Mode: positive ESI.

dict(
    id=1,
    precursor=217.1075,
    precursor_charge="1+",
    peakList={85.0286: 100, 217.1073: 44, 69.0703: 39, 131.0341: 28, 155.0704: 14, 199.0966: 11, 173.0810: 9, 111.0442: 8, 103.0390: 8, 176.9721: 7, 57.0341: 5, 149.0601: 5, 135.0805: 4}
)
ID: The ion is C10H17O5+. Elutes at 120 s.
Peak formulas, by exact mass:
217.1073: C10H17O5+ (precursor)
199.0966: C10H15O4+ loss of H2O
173.0810: C8H13O4+ loss of C2H4O
155.0704: C8H11O3+ loss of C2H6O2
149.0601: C9H9O2+ loss of CH8O3
135.0805: C9H11O+ loss of CH6O4
131.0341: C5H7O4+ loss of C5H10O
111.0442: C6H7O2+
103.0390: C4H7O3+
85.0286: C4H5O2+
69.0703: C5H9+
57.0341: C3H5O+

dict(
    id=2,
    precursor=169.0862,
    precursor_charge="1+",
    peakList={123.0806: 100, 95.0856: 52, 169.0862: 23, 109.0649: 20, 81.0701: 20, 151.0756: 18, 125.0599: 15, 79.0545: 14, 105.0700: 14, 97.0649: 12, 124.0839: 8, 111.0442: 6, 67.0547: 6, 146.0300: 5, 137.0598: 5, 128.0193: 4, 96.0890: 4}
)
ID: The ion is C9H13O3+. Elutes at 124 s.
Peak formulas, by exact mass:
169.0862: C9H13O3+ (precursor)
151.0756: C9H11O2+ loss of H2O
137.0598: C8H9O2+ loss of CH4O
125.0599: C7H9O2+ loss of C2H4O
123.0806: C8H11O+ loss of CH2O2
111.0442: C6H7O2+ loss of C3H6O
109.0649: C7H9O+ loss of C2H4O2
105.0700: C8H9+ loss of CH2O2 + H2O
97.0649: C6H9O+ loss of C3H4O2
95.0856: C7H11+ loss of C2H2O3
81.0701: C6H9+ loss of C3H4O3
79.0545: C6H7+ loss of C3H6O3
67.0547: C5H7+

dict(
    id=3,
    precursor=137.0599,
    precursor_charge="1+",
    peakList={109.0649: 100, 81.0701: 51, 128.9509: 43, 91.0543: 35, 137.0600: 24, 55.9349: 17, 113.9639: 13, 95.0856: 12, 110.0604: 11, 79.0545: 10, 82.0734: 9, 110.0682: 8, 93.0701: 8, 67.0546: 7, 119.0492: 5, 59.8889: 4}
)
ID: The ion is C8H9O2+. Elutes at 124 s.
Peak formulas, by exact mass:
137.0600: C8H9O2+ (precursor)
119.0492: C8H7O+ loss of H2O
109.0649: C7H9O+ loss of CO
93.0701: C7H9+ loss of CO2
91.0543: C7H7+ loss of CH2O2
81.0701: C6H9+ loss of C2O2
79.0545: C6H7+ loss of C2H2O2
67.0546: C5H7+ loss of C3H2O2

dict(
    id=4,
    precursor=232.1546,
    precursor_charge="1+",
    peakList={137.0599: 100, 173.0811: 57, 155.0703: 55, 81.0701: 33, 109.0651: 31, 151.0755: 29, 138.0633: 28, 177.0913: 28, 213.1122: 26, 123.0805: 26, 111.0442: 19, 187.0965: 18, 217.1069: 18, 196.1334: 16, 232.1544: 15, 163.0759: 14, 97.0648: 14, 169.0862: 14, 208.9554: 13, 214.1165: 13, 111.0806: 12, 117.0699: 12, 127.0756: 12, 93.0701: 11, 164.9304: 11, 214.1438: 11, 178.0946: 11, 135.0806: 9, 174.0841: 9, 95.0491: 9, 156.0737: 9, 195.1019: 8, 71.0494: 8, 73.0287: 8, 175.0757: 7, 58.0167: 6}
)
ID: The ion is C11H22NO4+. Elutes at 128 s.
Peak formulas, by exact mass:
232.1544: C11H22NO4+ (precursor)
214.1438: C11H20NO3+ loss of H2O
196.1334: C11H18NO2+ loss of 2 H2O
187.0965: C9H15O4+ loss of C2H7N
173.0811: C8H13O4+ loss of C3H9N
169.0862: C9H13O3+ loss of C2H9NO
155.0703: C8H11O3+ loss of C3H11NO
151.0755: C9H11O2+ loss of C2H11NO2
137.0599: C8H9O2+ loss of C3H13NO2
135.0806: C9H11O+ loss of C2H11NO3
127.0756: C7H11O2+
123.0805: C8H11O+
117.0699: C9H9+
111.0806: C7H11O+
111.0442: C6H7O2+
109.0651: C7H9O+
97.0648: C6H9O+
95.0491: C6H7O+
93.0701: C7H9+
81.0701: C6H9+
73.0287: C3H5O2+
71.0494: C4H7O+

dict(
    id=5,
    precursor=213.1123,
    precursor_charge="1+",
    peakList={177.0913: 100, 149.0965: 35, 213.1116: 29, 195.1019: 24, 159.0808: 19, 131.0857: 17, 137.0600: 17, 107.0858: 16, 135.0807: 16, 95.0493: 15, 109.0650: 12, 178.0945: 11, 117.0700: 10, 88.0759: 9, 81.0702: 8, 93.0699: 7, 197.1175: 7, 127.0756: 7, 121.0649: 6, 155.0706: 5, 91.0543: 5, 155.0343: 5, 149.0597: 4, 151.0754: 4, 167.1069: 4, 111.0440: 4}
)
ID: The ion is C11H17O4+. Elutes at 129 s.
Peak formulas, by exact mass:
213.1116: C11H17O4+ (precursor)
195.1019: C11H15O3+ loss of H2O
177.0913: C11H13O2+ loss of 2 H2O
167.1069: C10H15O2+ loss of CH2O2
159.0808: C11H11O+ loss of 3 H2O
155.0706: C8H11O3+ loss of C3H6O
155.0343: C7H7O4+ loss of C4H10
151.0754: C9H11O2+ loss of C2H6O2
149.0965: C10H13O+ loss of CH2O2 + H2O
149.0597: C9H9O2+ loss of C2H8O2
137.0600: C8H9O2+ loss of C3H8O2
135.0807: C9H11O+ loss of C2H6O3
131.0857: C10H11+ loss of CH6O4
127.0756: C7H11O2+ loss of C4H6O2
121.0649: C8H9O+ loss of C3H8O3
117.0700: C9H9+ loss of C2H8O4
111.0440: C6H7O2+
109.0650: C7H9O+
107.0858: C8H11+
95.0493: C6H7O+
93.0699: C7H9+
91.0543: C7H7+
81.0702: C6H9+

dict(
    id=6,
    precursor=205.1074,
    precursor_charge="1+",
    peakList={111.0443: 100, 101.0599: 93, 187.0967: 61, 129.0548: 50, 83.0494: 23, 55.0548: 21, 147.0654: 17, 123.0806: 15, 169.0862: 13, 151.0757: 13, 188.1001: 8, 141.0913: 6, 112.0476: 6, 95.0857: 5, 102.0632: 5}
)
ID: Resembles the [M+H]+ spectrum of adipic acid (O=C(O)CCCCC(=O)O, m/z 147.0652); the precursor differs by +C3H6O. So [M+H]+ of C9H16O5. The scaffold is a hypothesis. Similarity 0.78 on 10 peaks. Elutes at 129 s.
Peak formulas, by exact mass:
187.0967: C9H15O4+ loss of H2O
169.0862: C9H13O3+ loss of 2 H2O
147.0654: C6H11O4+ loss of C3H6O
141.0913: C8H13O2+ loss of CH2O2 + H2O
129.0548: C6H9O3+ loss of C3H8O2
111.0443: C6H7O2+ loss of C3H10O3
101.0599: C5H9O2+
83.0494: C5H7O+
55.0548: C4H7+

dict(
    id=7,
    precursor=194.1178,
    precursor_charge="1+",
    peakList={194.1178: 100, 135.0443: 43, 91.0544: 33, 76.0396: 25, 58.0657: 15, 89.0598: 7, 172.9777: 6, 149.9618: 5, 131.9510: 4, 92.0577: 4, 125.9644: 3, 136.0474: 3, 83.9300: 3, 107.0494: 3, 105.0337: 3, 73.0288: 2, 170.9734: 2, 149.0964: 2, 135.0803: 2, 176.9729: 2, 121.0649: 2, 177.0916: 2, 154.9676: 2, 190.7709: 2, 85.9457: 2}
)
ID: The ion is C11H16NO2+. Elutes at 130 s.
Peak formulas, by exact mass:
194.1178: C11H16NO2+ (precursor)
177.0916: C11H13O2+ loss of NH3
149.0964: C10H13O+ loss of CH3NO
135.0803: C9H11O+ loss of C2H5NO
135.0443: C8H7O2+ loss of C3H9N
121.0649: C8H9O+ loss of C3H7NO
107.0494: C7H7O+ loss of C4H9NO
105.0337: C7H5O+ loss of C4H11NO
91.0544: C7H7+
76.0396: C2H6NO2+
73.0288: C3H5O2+
58.0657: C3H8N+

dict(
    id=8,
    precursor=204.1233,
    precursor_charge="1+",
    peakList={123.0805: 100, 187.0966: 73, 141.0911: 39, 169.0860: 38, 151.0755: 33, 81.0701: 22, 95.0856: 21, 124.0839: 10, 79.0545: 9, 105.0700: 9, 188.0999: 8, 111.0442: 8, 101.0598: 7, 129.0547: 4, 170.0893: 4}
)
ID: The ion is C9H18NO4+. Elutes at 136 s.
Peak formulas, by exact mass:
187.0966: C9H15O4+ loss of NH3
169.0860: C9H13O3+ loss of H2O + NH3
151.0755: C9H11O2+ loss of 2 H2O + NH3
141.0911: C8H13O2+ loss of CH5NO2
129.0547: C6H9O3+ loss of C3H9NO
123.0805: C8H11O+ loss of CH7NO3
111.0442: C6H7O2+ loss of C3H11NO2
105.0700: C8H9+ loss of CH9NO4
101.0598: C5H9O2+
95.0856: C7H11+
81.0701: C6H9+
79.0545: C6H7+

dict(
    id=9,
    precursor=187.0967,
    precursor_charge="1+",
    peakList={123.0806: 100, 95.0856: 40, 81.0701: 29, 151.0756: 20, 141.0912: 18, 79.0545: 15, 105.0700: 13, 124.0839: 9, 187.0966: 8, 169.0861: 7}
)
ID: The ion is C9H15O4+. Elutes at 136 s.
Peak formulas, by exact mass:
187.0966: C9H15O4+ (precursor)
169.0861: C9H13O3+ loss of H2O
151.0756: C9H11O2+ loss of 2 H2O
141.0912: C8H13O2+ loss of CH2O2
123.0806: C8H11O+ loss of CH2O2 + H2O
105.0700: C8H9+ loss of CH6O4
95.0856: C7H11+ loss of C2H4O4
81.0701: C6H9+
79.0545: C6H7+

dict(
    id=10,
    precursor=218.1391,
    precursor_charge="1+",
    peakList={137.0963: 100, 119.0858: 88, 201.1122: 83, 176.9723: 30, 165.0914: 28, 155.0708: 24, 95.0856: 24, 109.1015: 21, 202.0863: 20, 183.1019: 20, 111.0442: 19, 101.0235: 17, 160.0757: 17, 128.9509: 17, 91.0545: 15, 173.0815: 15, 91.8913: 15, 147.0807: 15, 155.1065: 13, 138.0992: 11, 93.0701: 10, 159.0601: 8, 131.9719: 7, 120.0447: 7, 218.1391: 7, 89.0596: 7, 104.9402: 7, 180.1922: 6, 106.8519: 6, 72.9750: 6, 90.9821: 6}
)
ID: The ion is C10H20NO4+. Elutes at 137 s.
Peak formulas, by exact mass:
218.1391: C10H20NO4+ (precursor)
201.1122: C10H17O4+ loss of NH3
183.1019: C10H15O3+ loss of H2O + NH3
173.0815: C8H13O4+ loss of C2H7N
165.0914: C10H13O2+ loss of 2 H2O + NH3
155.1065: C9H15O2+ loss of CH5NO2
155.0708: C8H11O3+ loss of C2H9NO
147.0807: C10H11O+ loss of H9NO3
137.0963: C9H13O+ loss of CH7NO3
119.0858: C9H11+ loss of CH9NO4
111.0442: C6H7O2+
109.1015: C8H13+
101.0235: C4H5O3+
95.0856: C7H11+
93.0701: C7H9+
91.0545: C7H7+
89.0596: C4H9O2+

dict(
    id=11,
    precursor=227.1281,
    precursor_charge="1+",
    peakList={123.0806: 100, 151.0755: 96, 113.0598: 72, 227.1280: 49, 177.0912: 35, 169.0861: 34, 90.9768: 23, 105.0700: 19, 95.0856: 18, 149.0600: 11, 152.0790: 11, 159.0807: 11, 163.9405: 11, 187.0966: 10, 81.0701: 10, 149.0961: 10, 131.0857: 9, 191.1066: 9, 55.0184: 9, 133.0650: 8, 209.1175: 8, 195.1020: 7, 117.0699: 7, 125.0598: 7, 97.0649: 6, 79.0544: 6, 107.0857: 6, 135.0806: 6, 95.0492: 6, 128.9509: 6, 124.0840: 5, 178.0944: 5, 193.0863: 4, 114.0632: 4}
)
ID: The ion is C12H19O4+. Elutes at 140 s.
Peak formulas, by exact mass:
227.1280: C12H19O4+ (precursor)
209.1175: C12H17O3+ loss of H2O
195.1020: C11H15O3+ loss of CH4O
193.0863: C11H13O3+ loss of CH6O
191.1066: C12H15O2+ loss of 2 H2O
187.0966: C9H15O4+ loss of C3H4
177.0912: C11H13O2+ loss of CH6O2
169.0861: C9H13O3+ loss of C3H6O
159.0807: C11H11O+ loss of CH8O3
151.0755: C9H11O2+ loss of C3H8O2
149.0961: C10H13O+ loss of C2H6O3
149.0600: C9H9O2+ loss of C3H10O2
135.0806: C9H11O+ loss of C3H8O3
133.0650: C9H9O+ loss of C3H10O3
131.0857: C10H11+ loss of C2H8O4
125.0598: C7H9O2+
123.0806: C8H11O+
117.0699: C9H9+
113.0598: C6H9O2+
107.0857: C8H11+
105.0700: C8H9+
97.0649: C6H9O+
95.0856: C7H11+
95.0492: C6H7O+
81.0701: C6H9+
79.0544: C6H7+
55.0184: C3H3O+

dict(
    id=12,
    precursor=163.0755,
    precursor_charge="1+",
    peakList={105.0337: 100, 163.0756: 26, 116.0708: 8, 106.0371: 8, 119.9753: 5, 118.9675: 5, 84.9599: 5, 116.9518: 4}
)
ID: The ion is C10H11O2+. Elutes at 141 s.
Peak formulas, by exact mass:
163.0756: C10H11O2+ (precursor)
105.0337: C7H5O+ loss of C3H6O
Candidates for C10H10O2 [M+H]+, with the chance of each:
Benzoylacetone, CC(=O)CC(=O)c1ccccc1 (0.11)
Allyl benzoate, C=CCOC(=O)c1ccccc1 (0.11)
something else (0.78)

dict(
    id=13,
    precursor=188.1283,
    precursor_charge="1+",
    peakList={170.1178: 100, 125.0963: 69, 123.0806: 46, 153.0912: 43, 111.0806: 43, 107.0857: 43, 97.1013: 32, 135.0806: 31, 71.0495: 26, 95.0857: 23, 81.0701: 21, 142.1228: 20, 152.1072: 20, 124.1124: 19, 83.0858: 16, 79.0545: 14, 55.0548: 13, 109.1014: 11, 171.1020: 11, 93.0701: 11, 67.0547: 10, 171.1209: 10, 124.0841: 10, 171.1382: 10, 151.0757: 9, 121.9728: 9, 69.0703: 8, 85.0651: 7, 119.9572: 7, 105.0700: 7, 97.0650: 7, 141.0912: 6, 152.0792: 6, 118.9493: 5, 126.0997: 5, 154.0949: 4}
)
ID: The ion is C9H18NO3+. Elutes at 144 s.
Peak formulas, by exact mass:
171.1020: C9H15O3+ loss of NH3
170.1178: C9H16NO2+ loss of H2O
153.0912: C9H13O2+ loss of H2O + NH3
152.1072: C9H14NO+ loss of 2 H2O
141.0912: C8H13O2+ loss of CH5NO
135.0806: C9H11O+ loss of 2 H2O + NH3
125.0963: C8H13O+ loss of CH5NO2
123.0806: C8H11O+ loss of CH7NO2
111.0806: C7H11O+ loss of C2H7NO2
109.1014: C8H13+ loss of CH5NO3
107.0857: C8H11+ loss of CH7NO3
105.0700: C8H9+ loss of CH9NO3
97.1013: C7H13+ loss of C2H5NO3
97.0650: C6H9O+ loss of C3H9NO2
95.0857: C7H11+ loss of C2H7NO3
93.0701: C7H9+ loss of C2H9NO3
85.0651: C5H9O+
83.0858: C6H11+
81.0701: C6H9+
79.0545: C6H7+
71.0495: C4H7O+
69.0703: C5H9+
67.0547: C5H7+
55.0548: C4H7+

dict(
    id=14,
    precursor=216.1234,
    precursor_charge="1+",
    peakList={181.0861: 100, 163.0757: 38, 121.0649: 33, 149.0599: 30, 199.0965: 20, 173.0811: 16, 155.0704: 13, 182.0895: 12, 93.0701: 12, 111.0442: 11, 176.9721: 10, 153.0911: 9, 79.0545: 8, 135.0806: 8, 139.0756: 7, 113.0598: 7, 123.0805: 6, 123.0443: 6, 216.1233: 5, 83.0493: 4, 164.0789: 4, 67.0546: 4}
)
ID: C10H18NO4+; most likely C10H14O4 as [M+NH4]+. No structure assigned. Elutes at 145 s.
Peak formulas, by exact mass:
216.1233: C10H18NO4+ (precursor)
199.0965: C10H15O4+ loss of NH3
181.0861: C10H13O3+ loss of H2O + NH3
173.0811: C8H13O4+ loss of C2H5N
163.0757: C10H11O2+ loss of 2 H2O + NH3
155.0704: C8H11O3+ loss of C2H7NO
153.0911: C9H13O2+ loss of CH5NO2
149.0599: C9H9O2+ loss of CH9NO2
139.0756: C8H11O2+ loss of C2H7NO2
135.0806: C9H11O+ loss of CH7NO3
123.0805: C8H11O+ loss of C2H7NO3
123.0443: C7H7O2+ loss of C3H11NO2
121.0649: C8H9O+ loss of C2H9NO3
113.0598: C6H9O2+
111.0442: C6H7O2+
93.0701: C7H9+
83.0493: C5H7O+
79.0545: C6H7+
67.0546: C5H7+
Candidates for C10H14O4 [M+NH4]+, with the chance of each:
3-acetyl-3-(3-oxobutyl)oxolan-2-one, CC(=O)CCC1(C(C)=O)CCOC1=O (0.14)
1-(2-methyl-5-oxooxolan-2-yl)pentane-1,4-dione, CC(=O)CCC(=O)C1(C)CCC(=O)O1 (0.04)
CC(=O)CC(O)CC1CC=CC(=O)O1 (in silico) (0.03)
something else (0.79)

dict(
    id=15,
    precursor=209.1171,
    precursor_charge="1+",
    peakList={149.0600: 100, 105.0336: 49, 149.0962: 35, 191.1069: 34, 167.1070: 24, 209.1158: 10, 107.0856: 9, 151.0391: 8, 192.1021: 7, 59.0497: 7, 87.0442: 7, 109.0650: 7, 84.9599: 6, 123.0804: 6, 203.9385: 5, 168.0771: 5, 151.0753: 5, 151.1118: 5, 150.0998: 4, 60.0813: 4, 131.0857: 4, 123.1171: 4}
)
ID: The ion is C12H17O3+. Elutes at 147 s.
Peak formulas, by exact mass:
209.1158: C12H17O3+ (precursor)
191.1069: C12H15O2+ loss of H2O
167.1070: C10H15O2+ loss of C2H2O
151.1118: C10H15O+ loss of C2H2O2
151.0753: C9H11O2+ loss of C3H6O
151.0391: C8H7O3+ loss of C4H10
149.0962: C10H13O+ loss of C2H4O2
149.0600: C9H9O2+ loss of C3H8O
131.0857: C10H11+ loss of C2H6O3
123.1171: C9H15+ loss of C3H2O3
123.0804: C8H11O+ loss of C4H6O2
109.0650: C7H9O+
107.0856: C8H11+
105.0336: C7H5O+
87.0442: C4H7O2+
59.0497: C3H7O+

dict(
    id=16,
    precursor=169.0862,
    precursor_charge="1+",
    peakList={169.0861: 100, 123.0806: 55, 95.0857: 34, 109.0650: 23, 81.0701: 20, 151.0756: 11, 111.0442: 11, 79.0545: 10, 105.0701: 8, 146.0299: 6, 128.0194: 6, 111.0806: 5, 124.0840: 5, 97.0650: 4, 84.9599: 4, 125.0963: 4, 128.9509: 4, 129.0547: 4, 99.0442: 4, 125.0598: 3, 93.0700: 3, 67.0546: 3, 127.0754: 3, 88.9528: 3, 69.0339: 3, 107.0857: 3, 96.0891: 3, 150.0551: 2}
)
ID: The ion is C9H13O3+. Elutes at 148 s.
Peak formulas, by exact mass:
169.0861: C9H13O3+ (precursor)
151.0756: C9H11O2+ loss of H2O
129.0547: C6H9O3+ loss of C3H4
127.0754: C7H11O2+ loss of C2H2O
125.0963: C8H13O+ loss of CO2
125.0598: C7H9O2+ loss of C2H4O
123.0806: C8H11O+ loss of CH2O2
111.0806: C7H11O+ loss of C2H2O2
111.0442: C6H7O2+ loss of C3H6O
109.0650: C7H9O+ loss of C2H4O2
107.0857: C8H11+ loss of CH2O3
105.0701: C8H9+ loss of CH2O2 + H2O
99.0442: C5H7O2+ loss of C4H6O
97.0650: C6H9O+ loss of C3H4O2
95.0857: C7H11+ loss of C2H2O3
93.0700: C7H9+ loss of C2H4O3
81.0701: C6H9+ loss of C3H4O3
79.0545: C6H7+ loss of C3H6O3
69.0339: C4H5O+
67.0546: C5H7+

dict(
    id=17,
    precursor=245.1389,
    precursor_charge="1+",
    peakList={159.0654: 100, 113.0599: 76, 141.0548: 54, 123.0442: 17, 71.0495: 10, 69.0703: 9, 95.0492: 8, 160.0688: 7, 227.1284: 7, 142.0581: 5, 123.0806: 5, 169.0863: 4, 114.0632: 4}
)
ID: The ion is C12H21O5+. Elutes at 150 s.
Peak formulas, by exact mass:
227.1284: C12H19O4+ loss of H2O
169.0863: C9H13O3+ loss of C3H8O2
159.0654: C7H11O4+ loss of C5H10O
141.0548: C7H9O3+
123.0806: C8H11O+
123.0442: C7H7O2+
113.0599: C6H9O2+
95.0492: C6H7O+
71.0495: C4H7O+
69.0703: C5H9+

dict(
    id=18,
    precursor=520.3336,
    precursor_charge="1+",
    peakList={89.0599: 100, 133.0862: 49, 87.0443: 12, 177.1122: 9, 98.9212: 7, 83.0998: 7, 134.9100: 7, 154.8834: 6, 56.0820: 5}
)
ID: Best structure, with high confidence: undecaethylene glycol, OCCOCCOCCOCCOCCOCCOCCOCCOCCOCCOCCO (C22H46O12, [M+NH4]+). Class: Organooxygen compounds. Elutes at 152 s.
Peak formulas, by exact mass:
177.1122: C8H17O4+ (*CCOCCOCCOCCO)
133.0862: C6H13O3+ (*CCOCCOCCO)
89.0599: C4H9O2+ (*CCOCCO)
87.0443: C4H7O2+
Candidates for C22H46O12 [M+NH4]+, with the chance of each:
undecaethylene glycol, OCCOCCOCCOCCOCCOCCOCCOCCOCCOCCOCCO (0.94)
something else (0.06)

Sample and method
Species: Mus musculus
MS platform: Q Exactive
This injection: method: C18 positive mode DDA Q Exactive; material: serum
Title: Maternal Infant Mouse Antibiotics
Tags: antibiotics, milk
